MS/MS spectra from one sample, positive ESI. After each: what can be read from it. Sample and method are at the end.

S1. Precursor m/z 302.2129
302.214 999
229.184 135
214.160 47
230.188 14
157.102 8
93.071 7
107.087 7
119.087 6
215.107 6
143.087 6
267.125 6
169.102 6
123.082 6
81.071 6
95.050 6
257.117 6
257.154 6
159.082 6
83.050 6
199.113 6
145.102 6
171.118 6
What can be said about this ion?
The ion is C19H28NO2+. Estimated probability 0.96. tR 5.2 min.
Peaks:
- 81.071: C6H9+
- 83.050: C5H7O+
- 93.071: C7H9+
- 95.050: C6H7O+
- 107.087: C8H11+
- 119.087: C9H11+
- 143.087: C11H11+
- 157.102: C12H13+
- 159.082: C11H11O+
- 169.102: C13H13+
- 171.118: C13H15+
- 199.113: C14H15O+
- 214.160: C15H20N+ loss of C4H8O2
- 215.107: C14H15O2+ loss of C5H13N
- 229.184: C16H23N+•
- 302.214: precursor

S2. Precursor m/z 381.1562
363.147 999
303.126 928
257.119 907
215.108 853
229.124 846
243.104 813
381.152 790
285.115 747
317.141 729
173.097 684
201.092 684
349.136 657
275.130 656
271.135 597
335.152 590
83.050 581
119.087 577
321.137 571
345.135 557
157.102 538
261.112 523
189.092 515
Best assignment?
No confident match or formula. tR 6.2 min.

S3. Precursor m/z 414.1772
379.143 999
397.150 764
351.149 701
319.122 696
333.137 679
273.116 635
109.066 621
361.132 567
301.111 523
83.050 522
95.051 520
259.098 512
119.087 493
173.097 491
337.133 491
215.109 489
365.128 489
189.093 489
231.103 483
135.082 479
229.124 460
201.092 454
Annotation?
The ion is C19H28NO9+. Estimated probability 0.99. tR 5.6 min.
Peaks:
- 83.050: C5H7O+
- 95.051: C6H7O+
- 109.066: C7H9O+
- 119.087: C9H11+
- 173.097: C12H13O+
- 189.093: C12H13O2+
- 201.092: C13H13O2+
- 215.109: C14H15O2+
- 229.124: C15H17O2+
- 231.103: C14H15O3+
- 273.116: C16H17O4+
- 301.111: C17H17O5+
- 319.122: C17H19O6+ loss of C2H9NO3
- 333.137: C18H21O6+ loss of CH7NO3
- 361.132: C19H21O7+ loss of 2 H2O + NH3
- 365.128: C18H21O8+ loss of CH7NO
- 379.143: C19H23O8+ loss of H2O + NH3

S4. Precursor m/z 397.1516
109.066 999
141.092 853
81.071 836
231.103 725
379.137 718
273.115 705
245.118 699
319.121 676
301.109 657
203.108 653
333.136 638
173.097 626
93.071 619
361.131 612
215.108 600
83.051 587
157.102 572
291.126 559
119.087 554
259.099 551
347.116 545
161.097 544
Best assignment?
Ion C19H25O9+, likely [M+H]+ of C19H24O9; structure open. Estimated probability 0.97. tR 5.5 min.
Peaks:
- 81.071: C6H9+
- 83.051: C5H7O+
- 93.071: C7H9+
- 109.066: C7H9O+
- 119.087: C9H11+
- 141.092: C8H13O2+
- 157.102: C12H13+
- 161.097: C11H13O+
- 173.097: C12H13O+
- 203.108: C13H15O2+
- 215.108: C14H15O2+
- 231.103: C14H15O3+
- 245.118: C15H17O3+
- 259.099: C15H15O4+
- 273.115: C16H17O4+
- 291.126: C16H19O5+
- 301.109: C17H17O5+ loss of C2H8O4
- 319.121: C17H19O6+ loss of C2H6O3
- 333.136: C18H21O6+ loss of CH2O2 + H2O
- 347.116: C18H19O7+ loss of CH6O2
- 361.131: C19H21O7+ loss of 2 H2O

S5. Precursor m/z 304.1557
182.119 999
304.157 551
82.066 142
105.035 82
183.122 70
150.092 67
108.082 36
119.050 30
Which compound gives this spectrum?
[M+H]+, C17H21NO4, COC(=O)C1C(OC(=O)c2ccccc2)CC2CCC1N2C, Cocaine [level 2]. tR 5.3 min.
Peaks:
- 82.066: C5H8N+
- 105.035: C7H5O+ benzoyl
- 108.082: C7H10N+
- 119.050: C8H7O+
- 150.092: C9H12NO+
- 182.119: C10H16NO2+ (piece *C1CC2CCC(C1C(=O)OC)N2C)
- 304.157: precursor

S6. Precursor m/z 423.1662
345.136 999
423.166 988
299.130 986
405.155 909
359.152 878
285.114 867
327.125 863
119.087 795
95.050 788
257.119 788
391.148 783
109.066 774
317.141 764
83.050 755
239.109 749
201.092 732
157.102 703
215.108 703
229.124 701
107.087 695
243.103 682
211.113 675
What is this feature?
The ion is C21H27O9+. Estimated probability 1.00. tR 6.1 min.
Peaks:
- 83.050: C5H7O+
- 95.050: C6H7O+
- 107.087: C8H11+
- 109.066: C7H9O+
- 119.087: C9H11+
- 157.102: C12H13+
- 201.092: C13H13O2+
- 211.113: C15H15O+
- 215.108: C14H15O2+
- 229.124: C15H17O2+
- 239.109: C16H15O2+
- 243.103: C15H15O3+
- 257.119: C16H17O3+
- 285.114: C17H17O4+
- 299.130: C18H19O4+
- 317.141: C18H21O5+
- 327.125: C19H19O5+ loss of C2H8O4
- 345.136: C19H21O6+ loss of C2H6O3
- 359.152: C20H23O6+ loss of CH2O2 + H2O
- 423.166: precursor

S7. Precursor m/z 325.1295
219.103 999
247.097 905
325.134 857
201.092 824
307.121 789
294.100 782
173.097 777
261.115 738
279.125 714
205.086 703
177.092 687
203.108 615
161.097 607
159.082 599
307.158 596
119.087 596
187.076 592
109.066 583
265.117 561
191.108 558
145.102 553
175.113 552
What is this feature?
Unassigned. tR 5.5 min.

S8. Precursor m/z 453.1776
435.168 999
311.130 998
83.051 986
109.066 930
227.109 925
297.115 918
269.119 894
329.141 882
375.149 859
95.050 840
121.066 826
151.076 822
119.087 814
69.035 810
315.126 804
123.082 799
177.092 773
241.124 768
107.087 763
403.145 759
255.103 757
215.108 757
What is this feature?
Ion C22H29O10+, likely [M+H]+ of C22H28O10; structure open. Estimated probability 0.94. tR 5.9 min.
Peaks:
- 69.035: C4H5O+
- 83.051: C5H7O+
- 95.050: C6H7O+
- 107.087: C8H11+
- 109.066: C7H9O+
- 119.087: C9H11+
- 121.066: C8H9O+
- 151.076: C9H11O2+
- 177.092: C11H13O2+
- 215.108: C14H15O2+
- 227.109: C15H15O2+
- 241.124: C16H17O2+
- 255.103: C16H15O3+
- 269.119: C17H17O3+
- 311.130: C19H19O4+
- 315.126: C18H19O5+
- 329.141: C19H21O5+
- 375.149: C20H23O7+ loss of C2H6O3
- 435.168: C22H27O9+ loss of H2O

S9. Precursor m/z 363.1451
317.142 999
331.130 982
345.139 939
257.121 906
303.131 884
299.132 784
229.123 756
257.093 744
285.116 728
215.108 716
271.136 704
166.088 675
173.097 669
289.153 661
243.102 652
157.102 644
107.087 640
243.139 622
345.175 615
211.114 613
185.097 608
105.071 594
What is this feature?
Ion C19H23O7+, likely [M+H]+ of C19H22O7; structure open. Estimated probability 0.96. tR 5.7 min.
Peaks:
- 105.071: C8H9+
- 107.087: C8H11+
- 157.102: C12H13+
- 173.097: C12H13O+
- 185.097: C13H13O+
- 211.114: C15H15O+
- 215.108: C14H15O2+
- 229.123: C15H17O2+
- 243.139: C16H19O2+
- 271.136: C17H19O3+ loss of C2H4O4
- 285.116: C17H17O4+ loss of C2H6O3
- 299.132: C18H19O4+ loss of CH2O2 + H2O
- 317.142: C18H21O5+ loss of CH2O2
Ranked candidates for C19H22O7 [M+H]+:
- 0.10 Nagilactone C, CC(C)c1oc(=O)cc2c1C(O)C1OC(=O)C3(C)C(O)C4OC4C2(C)C13
- 0.90 none of these

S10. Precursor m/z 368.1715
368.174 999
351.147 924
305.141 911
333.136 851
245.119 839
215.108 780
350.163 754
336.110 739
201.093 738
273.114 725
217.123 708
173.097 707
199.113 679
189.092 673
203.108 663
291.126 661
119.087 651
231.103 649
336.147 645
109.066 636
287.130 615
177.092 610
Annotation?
The ion is C18H26NO7+. Estimated probability 1.00. tR 5.7 min.
Peaks:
- 109.066: C7H9O+
- 119.087: C9H11+
- 173.097: C12H13O+
- 177.092: C11H13O2+
- 189.092: C12H13O2+
- 199.113: C14H15O+
- 201.093: C13H13O2+
- 203.108: C13H15O2+
- 215.108: C14H15O2+
- 217.123: C14H17O2+
- 231.103: C14H15O3+
- 245.119: C15H17O3+
- 273.114: C16H17O4+ loss of C2H9NO3
- 287.130: C17H19O4+ loss of CH7NO3
- 291.126: C16H19O5+ loss of C2H7NO2
- 305.141: C17H21O5+ loss of CH5NO2
- 333.136: C18H21O6+ loss of H2O + NH3
- 336.147: C17H22NO6+ loss of CH4O
- 350.163: C18H24NO6+ loss of H2O
- 351.147: C18H23O7+ loss of NH3
- 368.174: precursor

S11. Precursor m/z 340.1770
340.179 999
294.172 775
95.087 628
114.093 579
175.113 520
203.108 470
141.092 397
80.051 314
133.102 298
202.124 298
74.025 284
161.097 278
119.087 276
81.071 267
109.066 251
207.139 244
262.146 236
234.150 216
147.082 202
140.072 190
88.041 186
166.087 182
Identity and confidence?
Ion C17H26NO6+, likely [M+H]+ of C17H25NO6; structure open. Estimated probability 0.78. tR 5.0 min.
Peaks:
- 74.025: C2H4NO2+
- 80.051: C5H6N+
- 81.071: C6H9+
- 88.041: C3H6NO2+
- 95.087: C7H11+
- 109.066: C7H9O+
- 114.093: C6H12NO+
- 119.087: C9H11+
- 140.072: C7H10NO2+
- 141.092: C8H13O2+
- 147.082: C10H11O+
- 161.097: C11H13O+
- 166.087: C9H12NO2+
- 175.113: C12H15O+
- 202.124: C13H16NO+
- 203.108: C13H15O2+
- 207.139: C13H19O2+
- 234.150: C14H20NO2+
- 262.146: C15H20NO3+ loss of C2H6O3
- 294.172: C16H24NO4+ loss of CH2O2
- 340.179: precursor

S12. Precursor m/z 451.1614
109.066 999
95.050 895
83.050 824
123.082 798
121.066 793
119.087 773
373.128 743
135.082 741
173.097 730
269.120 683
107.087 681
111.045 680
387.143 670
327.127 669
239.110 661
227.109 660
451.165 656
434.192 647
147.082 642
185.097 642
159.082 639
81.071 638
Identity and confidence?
Ion C22H27O10+, likely [M+H]+ of C22H26O10; structure open. Estimated probability 0.93. tR 5.9 min.
Peaks:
- 81.071: C6H9+
- 83.050: C5H7O+
- 95.050: C6H7O+
- 107.087: C8H11+
- 109.066: C7H9O+
- 111.045: C6H7O2+
- 119.087: C9H11+
- 121.066: C8H9O+
- 147.082: C10H11O+
- 159.082: C11H11O+
- 173.097: C12H13O+
- 185.097: C13H13O+
- 227.109: C15H15O2+
- 269.120: C17H17O3+
- 327.127: C19H19O5+
- 451.165: precursor

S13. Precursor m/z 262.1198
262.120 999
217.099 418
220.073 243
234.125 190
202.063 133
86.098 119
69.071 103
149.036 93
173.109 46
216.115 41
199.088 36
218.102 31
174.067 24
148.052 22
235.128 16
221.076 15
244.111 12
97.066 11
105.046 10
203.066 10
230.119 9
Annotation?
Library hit: Imazapyr; C13H15N3O3; [M+H]+; c1(C(=O)O)cccnc1C1=NC(C)(C(C)C)C(=O)N1. tR 5.0 min.
Peaks:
- 69.071: C5H9+
- 86.098: C5H12N+
- 97.066: C6H9O+
- 105.046: C6H5N2+
- 148.052: C7H6N3O+
- 149.036: C7H5N2O2+
- 173.109: C11H13N2+ loss of C2H3NO3
- 174.067: C9H8N3O+ loss of C4H8O2
- 199.088: C12H11N2O+ loss of CH5NO2
- 202.063: C10H8N3O2+ loss of C3H8O
- 216.115: C12H14N3O+ loss of CH2O2
- 217.099: C12H13N2O2+ loss of CH3NO
- 220.073: C10H10N3O3+ loss of C3H6
- 234.125: C12H16N3O2+ loss of CO
- 244.111: C13H14N3O2+ loss of H2O
- 262.120: precursor

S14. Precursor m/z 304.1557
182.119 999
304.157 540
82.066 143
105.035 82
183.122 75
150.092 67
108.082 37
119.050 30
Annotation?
Neutral formula C17H21NO4 ([M+H]+); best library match Cocaine, SMILES COC(=O)C1C(OC(=O)c2ccccc2)CC2CCC1N2C. tR 5.1 min.
Peaks:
- 82.066: C5H8N+
- 105.035: C7H5O+ benzoyl
- 108.082: C7H10N+
- 119.050: C8H7O+
- 150.092: C9H12NO+
- 182.119: C10H16NO2+ (piece *C1CC2CCC(C1C(=O)OC)N2C)
- 304.157: precursor

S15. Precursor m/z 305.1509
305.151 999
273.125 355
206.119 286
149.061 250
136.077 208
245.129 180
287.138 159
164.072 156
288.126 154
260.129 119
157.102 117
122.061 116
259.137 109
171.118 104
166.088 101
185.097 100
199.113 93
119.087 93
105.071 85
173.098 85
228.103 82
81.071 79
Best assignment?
Ion formula probably C16H21N2O4+. Estimated probability 0.79. tR 5.0 min.
Peaks:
- 81.071: C6H9+
- 105.071: C8H9+
- 119.087: C9H11+
- 122.061: C7H8NO+
- 136.077: C8H10NO+
- 149.061: C9H9O2+
- 157.102: C12H13+
- 164.072: C9H10NO2+
- 166.088: C9H12NO2+
- 171.118: C13H15+
- 173.098: C12H13O+
- 185.097: C13H13O+
- 199.113: C14H15O+
- 206.119: C12H16NO2+ loss of C4H5NO2
- 228.103: C14H14NO2+ loss of C2H7NO2
- 260.129: C15H18NO3+ loss of CH3NO
- 273.125: C15H17N2O3+ loss of CH4O
- 288.126: C16H18NO4+ loss of NH3
- 305.151: precursor

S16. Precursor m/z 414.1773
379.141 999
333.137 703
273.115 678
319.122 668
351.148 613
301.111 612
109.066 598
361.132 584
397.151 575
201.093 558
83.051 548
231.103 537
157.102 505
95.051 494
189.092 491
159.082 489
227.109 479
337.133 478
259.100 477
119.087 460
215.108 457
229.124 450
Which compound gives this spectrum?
The ion is C19H28NO9+. Estimated probability 1.00. tR 5.4 min.
Peaks:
- 83.051: C5H7O+
- 95.051: C6H7O+
- 109.066: C7H9O+
- 119.087: C9H11+
- 157.102: C12H13+
- 159.082: C11H11O+
- 189.092: C12H13O2+
- 201.093: C13H13O2+
- 215.108: C14H15O2+
- 227.109: C15H15O2+
- 229.124: C15H17O2+
- 231.103: C14H15O3+
- 273.115: C16H17O4+
- 301.111: C17H17O5+
- 319.122: C17H19O6+ loss of C2H9NO3
- 333.137: C18H21O6+ loss of CH7NO3
- 351.148: C18H23O7+ loss of CH5NO2
- 361.132: C19H21O7+ loss of 2 H2O + NH3
- 379.141: C19H23O8+ loss of H2O + NH3
- 397.151: C19H25O9+ loss of NH3

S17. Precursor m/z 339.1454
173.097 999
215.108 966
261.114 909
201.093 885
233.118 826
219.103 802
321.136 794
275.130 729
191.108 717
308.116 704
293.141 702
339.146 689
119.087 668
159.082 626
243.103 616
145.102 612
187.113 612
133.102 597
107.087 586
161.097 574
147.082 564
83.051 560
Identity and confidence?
The ion is C17H23O7+. Estimated probability 1.00. tR 6.2 min.
Peaks:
- 83.051: C5H7O+
- 107.087: C8H11+
- 119.087: C9H11+
- 147.082: C10H11O+
- 159.082: C11H11O+
- 161.097: C11H13O+
- 173.097: C12H13O+
- 187.113: C13H15O+
- 191.108: C12H15O2+
- 201.093: C13H13O2+
- 215.108: C14H15O2+
- 219.103: C13H15O3+
- 233.118: C14H17O3+
- 243.103: C15H15O3+ loss of C2H8O4
- 261.114: C15H17O4+ loss of C2H6O3
- 275.130: C16H19O4+ loss of CH2O2 + H2O
- 293.141: C16H21O5+ loss of CH2O2
- 321.136: C17H21O6+ loss of H2O
- 339.146: precursor

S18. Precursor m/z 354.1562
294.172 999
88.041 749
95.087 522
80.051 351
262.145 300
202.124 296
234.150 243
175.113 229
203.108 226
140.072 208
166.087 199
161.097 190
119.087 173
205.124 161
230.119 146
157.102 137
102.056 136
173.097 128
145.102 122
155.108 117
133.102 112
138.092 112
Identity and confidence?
The ion is C17H24NO7+. Estimated probability 0.97. tR 5.8 min.
Peaks:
- 80.051: C5H6N+
- 88.041: C3H6NO2+
- 95.087: C7H11+
- 102.056: C4H8NO2+
- 119.087: C9H11+
- 138.092: C8H12NO+
- 140.072: C7H10NO2+
- 155.108: C9H15O2+
- 157.102: C12H13+
- 161.097: C11H13O+
- 166.087: C9H12NO2+
- 173.097: C12H13O+
- 175.113: C12H15O+
- 202.124: C13H16NO+
- 203.108: C13H15O2+
- 205.124: C13H17O2+
- 230.119: C14H16NO2+
- 234.150: C14H20NO2+
- 262.145: C15H20NO3+ loss of C2H4O4

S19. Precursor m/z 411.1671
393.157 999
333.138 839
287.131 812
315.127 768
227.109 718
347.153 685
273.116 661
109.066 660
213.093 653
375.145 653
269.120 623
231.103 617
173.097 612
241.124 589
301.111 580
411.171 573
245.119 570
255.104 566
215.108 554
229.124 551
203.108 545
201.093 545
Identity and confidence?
The ion is C20H27O9+. Estimated probability 1.00. tR 5.9 min.
Peaks:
- 109.066: C7H9O+
- 173.097: C12H13O+
- 201.093: C13H13O2+
- 203.108: C13H15O2+
- 213.093: C14H13O2+
- 215.108: C14H15O2+
- 227.109: C15H15O2+
- 229.124: C15H17O2+
- 231.103: C14H15O3+
- 241.124: C16H17O2+
- 245.119: C15H17O3+
- 269.120: C17H17O3+
- 273.116: C16H17O4+
- 287.131: C17H19O4+
- 301.111: C17H17O5+
- 315.127: C18H19O5+ loss of C2H8O4
- 333.138: C18H21O6+ loss of C2H6O3
- 347.153: C19H23O6+ loss of CH2O2 + H2O
- 375.145: C20H23O7+ loss of 2 H2O
- 393.157: C20H25O8+ loss of H2O
- 411.171: precursor

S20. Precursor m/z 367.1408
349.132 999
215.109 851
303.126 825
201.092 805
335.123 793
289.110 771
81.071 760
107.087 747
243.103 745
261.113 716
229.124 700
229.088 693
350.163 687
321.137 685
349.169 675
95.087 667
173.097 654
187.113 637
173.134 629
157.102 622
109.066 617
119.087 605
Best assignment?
Ion C18H23O8+, likely [M+H]+ of C18H22O8; structure open. Estimated probability 0.93. tR 5.5 min.
Peaks:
- 81.071: C6H9+
- 95.087: C7H11+
- 107.087: C8H11+
- 109.066: C7H9O+
- 119.087: C9H11+
- 157.102: C12H13+
- 173.097: C12H13O+
- 173.134: C13H17+
- 187.113: C13H15O+
- 201.092: C13H13O2+
- 215.109: C14H15O2+
- 229.088: C14H13O3+
- 229.124: C15H17O2+
- 243.103: C15H15O3+
- 289.110: C16H17O5+ loss of C2H6O3
- 303.126: C17H19O5+ loss of CH2O2 + H2O
- 321.137: C17H21O6+ loss of CH2O2
- 349.132: C18H21O7+ loss of H2O
Ranked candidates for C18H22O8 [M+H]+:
- 0.16 CC(O)C1OC(=O)CC2=C1C(O)C1OC(=O)C3(C)C(O)C4OC4C2(C)C13
- 0.07 CC(O)c1oc(=O)cc2c1CC1OC(=O)C3(C)C(O)C(O)C(O)C2(C)C13 (in silico)
- 0.77 none of these

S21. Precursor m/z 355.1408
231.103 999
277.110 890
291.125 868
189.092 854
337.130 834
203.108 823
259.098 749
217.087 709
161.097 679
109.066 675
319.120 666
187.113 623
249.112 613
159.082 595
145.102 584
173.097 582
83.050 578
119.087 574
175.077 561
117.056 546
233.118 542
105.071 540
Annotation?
Ion C17H23O8+, likely [M+H]+ of C17H22O8; structure open. Estimated probability 0.93. tR 5.4 min.
Peaks:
- 83.050: C5H7O+
- 105.071: C8H9+
- 109.066: C7H9O+
- 117.056: C5H9O3+
- 119.087: C9H11+
- 159.082: C11H11O+
- 161.097: C11H13O+
- 173.097: C12H13O+
- 175.077: C11H11O2+
- 187.113: C13H15O+
- 189.092: C12H13O2+
- 203.108: C13H15O2+
- 217.087: C13H13O3+
- 231.103: C14H15O3+
- 233.118: C14H17O3+
- 259.098: C15H15O4+ loss of C2H8O4
- 277.110: C15H17O5+ loss of C2H6O3
- 291.125: C16H19O5+ loss of CH2O2 + H2O
- 319.120: C17H19O6+ loss of 2 H2O
- 337.130: C17H21O7+ loss of H2O

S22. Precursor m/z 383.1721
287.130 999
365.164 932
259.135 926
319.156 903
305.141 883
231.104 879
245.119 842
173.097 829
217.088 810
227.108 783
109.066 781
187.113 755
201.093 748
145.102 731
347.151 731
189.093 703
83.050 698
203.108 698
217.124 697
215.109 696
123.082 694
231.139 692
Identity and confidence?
Ion C19H27O8+, likely [M+H]+ of C19H26O8; structure open. Estimated probability 0.94. tR 6.2 min.
Peaks:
- 83.050: C5H7O+
- 109.066: C7H9O+
- 173.097: C12H13O+
- 187.113: C13H15O+
- 189.093: C12H13O2+
- 201.093: C13H13O2+
- 203.108: C13H15O2+
- 215.109: C14H15O2+
- 217.088: C13H13O3+
- 217.124: C14H17O2+
- 231.104: C14H15O3+
- 231.139: C15H19O2+
- 245.119: C15H17O3+
- 259.135: C16H19O3+
- 287.130: C17H19O4+ loss of C2H8O4
- 305.141: C17H21O5+ loss of C2H6O3
- 319.156: C18H23O5+ loss of CH2O2 + H2O
- 347.151: C19H23O6+ loss of 2 H2O
- 365.164: C19H25O7+ loss of H2O

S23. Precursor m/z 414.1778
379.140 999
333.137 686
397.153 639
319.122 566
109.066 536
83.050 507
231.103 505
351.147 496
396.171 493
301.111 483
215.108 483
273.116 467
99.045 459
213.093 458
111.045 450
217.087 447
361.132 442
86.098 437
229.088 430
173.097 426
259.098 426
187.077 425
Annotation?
The ion is C19H28NO9+. Estimated probability 1.00. tR 5.2 min.
Peaks:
- 83.050: C5H7O+
- 99.045: C5H7O2+
- 109.066: C7H9O+
- 111.045: C6H7O2+
- 173.097: C12H13O+
- 187.077: C12H11O2+
- 213.093: C14H13O2+
- 215.108: C14H15O2+
- 217.087: C13H13O3+
- 231.103: C14H15O3+
- 273.116: C16H17O4+
- 301.111: C17H17O5+
- 319.122: C17H19O6+ loss of C2H9NO3
- 333.137: C18H21O6+ loss of CH7NO3
- 351.147: C18H23O7+ loss of CH5NO2
- 361.132: C19H21O7+ loss of 2 H2O + NH3
- 379.140: C19H23O8+ loss of H2O + NH3
- 396.171: C19H26NO8+ loss of H2O
- 397.153: C19H25O9+ loss of NH3

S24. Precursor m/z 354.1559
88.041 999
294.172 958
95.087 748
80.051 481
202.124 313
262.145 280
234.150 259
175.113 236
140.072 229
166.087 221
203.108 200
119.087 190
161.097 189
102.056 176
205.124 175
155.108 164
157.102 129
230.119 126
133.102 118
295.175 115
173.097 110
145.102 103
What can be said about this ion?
The ion is C17H24NO7+. Estimated probability 0.97. tR 5.6 min.
Peaks:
- 80.051: C5H6N+
- 88.041: C3H6NO2+
- 95.087: C7H11+
- 102.056: C4H8NO2+
- 119.087: C9H11+
- 140.072: C7H10NO2+
- 155.108: C9H15O2+
- 157.102: C12H13+
- 161.097: C11H13O+
- 166.087: C9H12NO2+
- 173.097: C12H13O+
- 175.113: C12H15O+
- 202.124: C13H16NO+
- 203.108: C13H15O2+
- 205.124: C13H17O2+
- 230.119: C14H16NO2+
- 234.150: C14H20NO2+
- 262.145: C15H20NO3+ loss of C2H4O4

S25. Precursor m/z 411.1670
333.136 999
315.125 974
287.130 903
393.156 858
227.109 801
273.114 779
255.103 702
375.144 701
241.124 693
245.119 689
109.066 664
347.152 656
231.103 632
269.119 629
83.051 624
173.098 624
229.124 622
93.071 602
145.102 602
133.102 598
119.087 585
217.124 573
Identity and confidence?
Ion C20H27O9+, likely [M+H]+ of C20H26O9; structure open. Estimated probability 0.95. tR 6.1 min.
Peaks:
- 83.051: C5H7O+
- 93.071: C7H9+
- 109.066: C7H9O+
- 119.087: C9H11+
- 173.098: C12H13O+
- 217.124: C14H17O2+
- 227.109: C15H15O2+
- 229.124: C15H17O2+
- 231.103: C14H15O3+
- 241.124: C16H17O2+
- 245.119: C15H17O3+
- 269.119: C17H17O3+
- 273.114: C16H17O4+
- 287.130: C17H19O4+
- 315.125: C18H19O5+ loss of C2H8O4
- 333.136: C18H21O6+ loss of C2H6O3
- 347.152: C19H23O6+ loss of CH2O2 + H2O
- 393.156: C20H25O8+ loss of H2O

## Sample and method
Listed for the study as a whole: Synechococcus, environmental samples
Mass spectrometer: Q Exactive
Sample: method: Pos mode, MS2; material: marine DOM
Dataset: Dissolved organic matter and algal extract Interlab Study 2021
